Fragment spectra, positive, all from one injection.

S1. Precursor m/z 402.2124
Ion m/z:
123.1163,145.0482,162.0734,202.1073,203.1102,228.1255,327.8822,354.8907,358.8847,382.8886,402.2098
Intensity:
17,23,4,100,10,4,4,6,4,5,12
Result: Ion C19H32NO8+, likely [M+H]+ of C19H31NO8; structure open. Likely class: Carboxylic acids and derivatives. RT = 2.4 min.
Possible structures for C19H31NO8 [M+H]+ (probability): CC1(C)CC(OC(=O)CCC(=O)O)CC(C)(C)N1CCOC(=O)CCC(=O)O (in silico) 22%; something else 78%
Peaks: 123.1163 = C9H15+; 145.0482 = C6H9O4+; 202.1073 = C9H16NO4+; 402.2098 = precursor

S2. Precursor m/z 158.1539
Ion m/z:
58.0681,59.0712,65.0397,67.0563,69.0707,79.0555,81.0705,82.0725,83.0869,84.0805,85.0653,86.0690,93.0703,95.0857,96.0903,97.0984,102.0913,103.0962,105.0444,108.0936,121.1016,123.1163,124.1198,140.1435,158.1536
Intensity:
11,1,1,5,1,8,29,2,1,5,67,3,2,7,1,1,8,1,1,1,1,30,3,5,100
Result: Ion formula C9H20NO+; adduct and structure open. RT = 0.3 min.
Peaks: 79.0555 = C6H7+ (loss of C3H13NO); 81.0705 = C6H9+ (loss of C3H11NO); 84.0805 = C5H10N+ (loss of C4H10O); 85.0653 = C5H9O+ (loss of C4H11N); 95.0857 = C7H11+ (loss of C2H9NO); 102.0913 = C5H12NO+ (loss of C4H8); 123.1163 = C9H15+ (loss of H2O + NH3); 140.1435 = C9H18N+ (loss of H2O); 158.1536 = precursor

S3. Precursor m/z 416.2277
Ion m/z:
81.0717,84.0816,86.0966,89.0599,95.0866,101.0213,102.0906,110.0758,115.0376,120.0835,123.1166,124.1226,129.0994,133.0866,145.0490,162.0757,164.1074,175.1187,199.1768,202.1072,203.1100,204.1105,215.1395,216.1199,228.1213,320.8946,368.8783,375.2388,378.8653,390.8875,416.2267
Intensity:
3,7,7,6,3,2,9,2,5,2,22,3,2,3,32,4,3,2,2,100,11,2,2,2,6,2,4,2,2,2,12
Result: Ion C20H34NO8+, likely [M+H]+ of C20H33NO8; structure open. RT = 3.0 min.
Possible structures for C20H33NO8 [M+H]+ (probability): COC(=O)CCC(=O)OC1CC(C)(C)N(CCOC(=O)CCC(=O)O)C(C)(C)C1 (in silico) 21%; something else 79%
Peaks: 84.0816 = C5H10N+; 86.0966 = C5H12N+; 89.0599 = C4H9O2+; 102.0906 = C5H12NO+; 115.0376 = C5H7O3+; 123.1166 = C9H15+; 145.0490 = C6H9O4+; 162.0757 = C6H12NO4+; 202.1072 = C9H16NO4+; 228.1213 = C11H18NO4+ (loss of C9H16O4); 416.2267 = precursor

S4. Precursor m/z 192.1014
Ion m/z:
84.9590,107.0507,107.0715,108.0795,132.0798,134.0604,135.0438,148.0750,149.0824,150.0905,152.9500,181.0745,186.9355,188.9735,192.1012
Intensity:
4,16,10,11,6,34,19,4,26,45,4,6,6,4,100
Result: Ion formula C11H14NO2+; adduct and structure open. Likely class: Pyridines and derivatives. RT = 2.5 min.
Peaks: 108.0795 = C7H10N+ (loss of C4H4O2); 132.0798 = C9H10N+ (loss of C2H4O2); 134.0604 = C8H8NO+ (loss of C3H6O); 135.0438 = C8H7O2+ (loss of C3H7N); 148.0750 = C9H10NO+ (loss of C2H4O); 150.0905 = C9H12NO+ (loss of C2H2O); 192.1012 = precursor

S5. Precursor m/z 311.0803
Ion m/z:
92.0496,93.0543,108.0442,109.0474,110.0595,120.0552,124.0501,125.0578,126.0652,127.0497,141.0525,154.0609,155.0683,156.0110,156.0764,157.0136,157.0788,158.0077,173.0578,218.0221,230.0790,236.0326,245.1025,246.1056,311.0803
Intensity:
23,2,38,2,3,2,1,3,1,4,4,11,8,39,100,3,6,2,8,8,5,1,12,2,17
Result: Ion formula C12H15N4O4S+; adduct and structure open. Likely class: Benzene and substituted derivatives. RT = 3.9 min.
Peaks: 92.0496 = C6H6N+; 108.0442 = C6H6NO+; 127.0497 = C5H7N2O2+ (loss of C7H8N2O2S); 154.0609 = C6H8N3O2+ (loss of C6H7NO2S); 156.0110 = C6H6NO2S+ (loss of C6H9N3O2); 156.0764 = C6H10N3O2+ (loss of C6H5NO2S); 218.0221 = C6H8N3O4S+ (loss of C6H7N); 245.1025 = C12H13N4O2+ (loss of H2O2S); 311.0803 = precursor

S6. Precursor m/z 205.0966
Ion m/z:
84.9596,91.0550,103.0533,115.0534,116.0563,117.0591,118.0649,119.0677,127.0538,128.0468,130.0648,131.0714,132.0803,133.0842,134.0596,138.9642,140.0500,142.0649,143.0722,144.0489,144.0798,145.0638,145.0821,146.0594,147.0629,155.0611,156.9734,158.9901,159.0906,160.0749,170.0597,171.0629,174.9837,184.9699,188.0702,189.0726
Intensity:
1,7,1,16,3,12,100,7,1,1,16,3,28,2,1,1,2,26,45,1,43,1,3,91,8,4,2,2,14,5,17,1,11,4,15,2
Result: Neutral formula C11H12N2O2 ([M+H]+); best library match Tryptophan, SMILES NC(Cc1c[nH]c2ccccc12)C(=O)O. (Organoheterocyclic compounds > Indoles and derivatives). RT = 0.9 min.
Peaks: 91.0550 = C7H7+ (loss of C4H6N2O2); 115.0534 = C9H7+ (loss of C2H6N2O2); 118.0649 = C8H8N+ (*c1c[nH]c2ccccc12); 127.0538 = C10H7+ (loss of CH6N2O2); 130.0648 = C9H8N+ indolylmethyl (quinolinium); 132.0803 = C9H10N+ (*Cc1c[nH]c2ccccc12); 142.0649 = C10H8N+ (loss of CH5NO2); 144.0798 = C10H10N+ (loss of CH3NO2); 146.0594 = C9H8NO+ (loss of C2H5NO); 159.0906 = C10H11N2+ tryptophan immonium; 170.0597 = C11H8NO+ (loss of H2O + NH3); 188.0702 = C11H10NO2+ (loss of NH3)

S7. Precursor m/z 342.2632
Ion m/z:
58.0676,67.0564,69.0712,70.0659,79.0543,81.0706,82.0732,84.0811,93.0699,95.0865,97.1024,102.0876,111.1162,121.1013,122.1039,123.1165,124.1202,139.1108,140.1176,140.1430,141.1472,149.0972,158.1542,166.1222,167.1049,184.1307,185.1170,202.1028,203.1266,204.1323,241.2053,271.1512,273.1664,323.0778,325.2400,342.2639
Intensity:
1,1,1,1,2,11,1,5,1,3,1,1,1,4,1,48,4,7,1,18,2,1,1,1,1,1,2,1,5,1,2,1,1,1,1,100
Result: Ion formula C19H36NO4+; adduct and structure open. Likely class: Fatty Acyls. RT = 3.9 min.
Peaks: 81.0706 = C6H9+; 84.0811 = C5H10N+; 95.0865 = C7H11+; 121.1013 = C9H13+; 123.1165 = C9H15+; 139.1108 = C9H15O+; 140.1430 = C9H18N+; 185.1170 = C10H17O3+ (loss of C9H19NO); 203.1266 = C10H19O4+ (loss of C9H17N); 342.2639 = precursor

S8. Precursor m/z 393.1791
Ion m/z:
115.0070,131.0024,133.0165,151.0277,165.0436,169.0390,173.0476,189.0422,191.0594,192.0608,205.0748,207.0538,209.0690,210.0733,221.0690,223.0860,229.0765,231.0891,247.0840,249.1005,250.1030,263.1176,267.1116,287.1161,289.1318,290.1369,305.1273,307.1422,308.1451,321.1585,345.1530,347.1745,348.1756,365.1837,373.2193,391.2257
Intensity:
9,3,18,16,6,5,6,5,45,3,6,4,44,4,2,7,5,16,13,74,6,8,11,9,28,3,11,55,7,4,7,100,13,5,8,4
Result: Ion C23H25N2O4+; neutral C23H24N2O4, RDBE 13; structure open. RT = 3.7 min.
Peaks: 191.0594 = C13H7N2+; 205.0748 = C14H9N2+ (loss of C9H16O4); 223.0860 = C14H11N2O+ (loss of C9H14O3); 229.0765 = C16H9N2+ (loss of C7H16O4); 249.1005 = C16H13N2O+ (loss of C7H12O3); 263.1176 = C17H15N2O+ (loss of C6H10O3); 267.1116 = C16H15N2O2+ (loss of C7H10O2); 287.1161 = C19H15N2O+ (loss of C4H10O3); 289.1318 = C19H17N2O+ (loss of C4H8O3); 305.1273 = C19H17N2O2+ (loss of C4H8O2); 307.1422 = C19H19N2O2+ (loss of C4H6O2); 347.1745 = C22H23N2O2+ (loss of CH2O2); 365.1837 = C22H25N2O3+ (loss of CO)

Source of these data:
Source: Mus musculus
Mass spectrometer: impact
Preparation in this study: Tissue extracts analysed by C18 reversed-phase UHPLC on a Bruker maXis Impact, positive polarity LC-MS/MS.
This injection: treatment: Candida colonization; method: C18 RP-UHPLC positive maXis Impact; material: vagina
Tags: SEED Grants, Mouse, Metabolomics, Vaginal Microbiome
